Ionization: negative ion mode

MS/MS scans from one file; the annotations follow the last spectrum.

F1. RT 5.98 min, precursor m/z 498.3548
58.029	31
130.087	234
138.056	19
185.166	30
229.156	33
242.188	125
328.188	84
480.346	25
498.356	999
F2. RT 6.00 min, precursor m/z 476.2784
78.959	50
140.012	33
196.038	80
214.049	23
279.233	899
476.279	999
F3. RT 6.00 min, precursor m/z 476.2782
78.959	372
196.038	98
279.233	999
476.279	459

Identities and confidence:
F1 (498.3548): The ion is C26H48N3O6-.
Peak assignments: 58.029 C2H4NO- | 130.087 C6H12NO2- | 138.056 C7H8NO2- | 185.166 C10H21N2O- | 229.156 C11H21N2O3- | 242.188 C12H24N3O2- | 328.188 C15H26N3O5- | 480.346 C26H46N3O5- (loss of H2O) | 498.356 precursor
F2 (476.2784): Lipid: LPE 18:2 (C23H44NO7P, [M-H]-). Double-bond position and branching are not determined.
Peak assignments: 78.959 O3P- | 196.038 C5H11NO5P- | 279.233 C18H31O2- | 476.279 precursor
F3 (476.2782): C23H43NO7P-; most likely C23H44NO7P as [M-H]-. No structure assigned. (p = 0.99).
Peak assignments: 78.959 O3P- | 196.038 C5H11NO5P- | 279.233 C18H31O2- | 476.279 precursor
